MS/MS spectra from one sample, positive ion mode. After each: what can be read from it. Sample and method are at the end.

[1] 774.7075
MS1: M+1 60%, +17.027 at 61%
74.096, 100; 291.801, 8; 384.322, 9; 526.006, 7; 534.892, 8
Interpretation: Not annotated. RT 12.5 min.

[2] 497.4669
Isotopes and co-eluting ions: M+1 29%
67.024, 11; 181.815, 14; 191.121, 12; 197.202, 25 [C12H25N2+]; 198.185, 69 [C12H24NO+]; 215.211, 21 [C12H27N2O+]; 231.780, 16; 308.295, 100 [C20H38NO+ (C10H23NO2 lost)]; 355.774, 12; 483.045, 16
Interpretation: Likely formula C30H60N2O3 ([M+H]+, ion C30H61N2O3+). Class: Fatty Acyls. RT 12.7 min.
Ranked candidates for C30H60N2O3 [M+H]+: N-[2-(decanoylamino)ethyl]-12-hydroxyoctadecanamide, CCCCCCCCCC(=O)NCCNC(=O)CCCCCCCCCCC(O)CCCCCC: 48% | other: 52%

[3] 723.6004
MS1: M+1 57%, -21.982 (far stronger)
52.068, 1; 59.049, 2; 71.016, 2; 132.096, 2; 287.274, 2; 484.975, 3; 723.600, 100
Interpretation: Unknown. RT 13.4 min.

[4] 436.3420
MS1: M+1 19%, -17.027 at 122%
71.086, 45 [C5H11+]; 89.019, 43; 113.132, 43 [C8H17+]; 149.023, 100 [C8H5O3+]; 167.033, 50 [C8H7O4+]; 240.195, 41 [C14H26NO2+ (C12H20O2 lost)]; 392.005, 52
Interpretation: Ion formula C26H46NO4+; adduct and structure open. Class: Benzene and substituted derivatives. RT 13.6 min.

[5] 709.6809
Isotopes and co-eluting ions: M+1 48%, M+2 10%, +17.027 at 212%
51.071, 10; 60.066, 10; 100.112, 72 [C6H14N+]; 117.138, 20 [C6H17N2+]; 175.840, 14; 210.215, 11; 364.357, 20 [C24H46NO+]; 381.384, 98 [C24H49N2O+]; 392.390, 16 [C26H50NO+]; 409.414, 94 [C26H53N2O+]; 479.459, 18; 595.802, 13; 671.410, 13; 673.662, 100 [C44H85N2O2+ (2 H2O lost)]
Interpretation: Ion formula C44H89N2O4+; adduct and structure open. Class: Fatty Acyls. RT 14.1 min.

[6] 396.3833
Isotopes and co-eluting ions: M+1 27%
55.054, 17 [C4H7+]; 57.070, 30 [C4H9+]; 67.054, 18 [C5H7+]; 69.070, 55 [C5H9+]; 71.086, 21 [C5H11+]; 81.070, 31 [C6H9+]; 83.085, 76 [C6H11+]; 85.101, 9 [C6H13+]; 93.070, 13 [C7H9+]; 95.085, 40 [C7H11+]; 97.101, 100 [C7H13+]; 109.101, 30 [C8H13+]; 111.117, 50 [C8H15+]; 121.101, 22 [C9H13+]; 123.116, 27 [C9H15+]; 125.132, 10 [C9H17+]; 135.117, 17 [C10H15+]; 137.097, 11 [C9H13O+]; 137.133, 11 [C10H17+]; 141.128, 14 [C9H17O+]; 147.117, 17 [C11H15+]; 149.132, 13 [C11H17+]; 155.142, 9 [C10H19O+]; 161.132, 15 [C12H17+]; 165.127, 16 [C11H17O+]; 177.164, 10 [C13H21+]; 223.204, 12; 263.235, 13; 301.289, 19 [C22H37+ (C3H13NO2 lost)]; 309.315, 18 [C21H41O+ (C4H9NO lost)]; 319.299, 46 [C22H39O+ (C3H11NO lost)]; 336.325, 21 [C22H42NO+ (C3H8O lost)]; 337.311, 13 [C22H41O2+ (C3H9N lost)]; 347.755, 10; 354.335, 20; 355.319, 33
Interpretation: Ion formula C25H50NO2+; adduct and structure open. RT 14.1 min.

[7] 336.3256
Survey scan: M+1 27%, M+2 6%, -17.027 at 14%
55.054, 37 [C4H7+]; 57.070, 35 [C4H9+]; 58.955, 20; 67.054, 36 [C5H7+]; 69.070, 66 [C5H9+]; 71.085, 22 [C5H11+]; 81.070, 74 [C6H9+]; 83.085, 54 [C6H11+]; 85.101, 21 [C6H13+]; 95.085, 100 [C7H11+]; 97.101, 51 [C7H13+]; 107.009, 21; 109.101, 78 [C8H13+]; 121.101, 34 [C9H13+]; 123.117, 34 [C9H15+]; 137.132, 44 [C10H17+ (C12H25NO lost)]; 147.117, 25 [C11H15+ (C11H27NO lost)]; 149.132, 32 [C11H17+ (C11H25NO lost)]; 301.290, 52 [C22H37+ (H2O + NH3 lost)]; 319.298, 72; 336.326, 44 [precursor]
Interpretation: Ion formula C22H42NO+; adduct and structure open. May be an in-source fragment of scan 6. RT 14.1 min.

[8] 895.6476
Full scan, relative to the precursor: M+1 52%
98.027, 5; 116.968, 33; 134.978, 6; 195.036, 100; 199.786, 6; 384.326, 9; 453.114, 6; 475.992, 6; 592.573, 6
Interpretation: Unassigned. RT 14.3 min.

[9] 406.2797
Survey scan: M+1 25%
67.913, 9; 89.861, 9; 91.998, 11; 100.047, 10; 129.018, 65 [C5H5O4+]; 157.013, 16 [C6H5O5+]; 185.081, 100 [C9H13O4+]; 259.155, 11; 287.215, 10; 373.377, 15
Interpretation: Likely formula C20H36O7 ([M+NH4]+, ion C20H40NO7+). Class: Carboxylic acids and derivatives. RT 14.6 min.
Ranked candidates for C20H36O7 [M+NH4]+: CCCCCCOC(=O)C(O)(CC(=O)OCCCC)CC(=O)OCCCC: 28% | CCCCCCOC(=O)CC(O)(CC(=O)OCCCC)C(=O)OCCCC (in silico): 15% | tributyl 2-ethoxypropane-1,2,3-tricarboxylate, CCCCOC(=O)CC(CC(=O)OCCCC)(OCC)C(=O)OCCCC: 4% | other: 53%

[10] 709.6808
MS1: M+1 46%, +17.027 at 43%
83.085, 6 [C6H11+]; 100.112, 83 [C6H14N+]; 117.138, 16 [C6H17N2+]; 118.012, 3; 129.967, 3; 218.126, 3; 335.016, 4; 364.356, 20 [C24H46NO+]; 381.383, 100 [C24H49N2O+]; 392.388, 25 [C26H50NO+]; 409.415, 85 [C26H53N2O+]; 673.658, 77 [C44H85N2O2+ (2 H2O lost)]; 696.038, 5
Interpretation: Ion formula C44H89N2O4+; adduct and structure open. Class: Fatty Acyls. RT 14.7 min.

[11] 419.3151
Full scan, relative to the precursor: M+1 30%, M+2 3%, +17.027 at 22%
57.070, 34 [C4H9+]; 59.902, 2; 71.085, 68 [C5H11+]; 73.988, 2; 85.101, 38 [C6H13+]; 89.081, 2; 144.121, 3; 149.023, 100 [C8H5O3+]; 167.033, 4 [C8H7O4+]; 251.076, 2; 272.060, 2; 375.310, 2; 394.120, 2
Interpretation: Formula C26H42O4 ([M+H]+), rings plus double bonds: 6. No structure assigned. RT 14.7 min.

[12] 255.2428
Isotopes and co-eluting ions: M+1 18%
53.898, 4; 57.070, 12 [C4H9+ (C11H22N2O lost)]; 102.860, 5; 130.159, 100 [C8H20N+ (C7H11NO lost)]; 156.138, 13 [C9H18NO+ (C6H13N lost)]; 241.190, 4; 255.243, 37 [precursor]
Interpretation: Likely formula C15H30N2O ([M+H]+, ion C15H31N2O+). Class: Organic carbonic acids and derivatives. RT 14.8 min.
Ranked candidates for C15H30N2O [M+H]+: 1,1-dibutyl-3-cyclohexylurea, CCCCN(CCCC)C(=O)NC1CCCCC1: 32% | 3-cyclohexyl-1,1-bis(2-methylpropyl)urea, CC(C)CN(CC(C)C)C(=O)NC1CCCCC1: 17% | other: 51%

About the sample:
Sample origin: Homo sapiens
MS platform: Thermo Q Exactive Orbitrap
Strain: A549
Time: 24 hours
Method: reversed phase C30, positive mode
Treatment: 13C3 serine tracer
Genotype: wild type
Material: lung cancer cells
Study: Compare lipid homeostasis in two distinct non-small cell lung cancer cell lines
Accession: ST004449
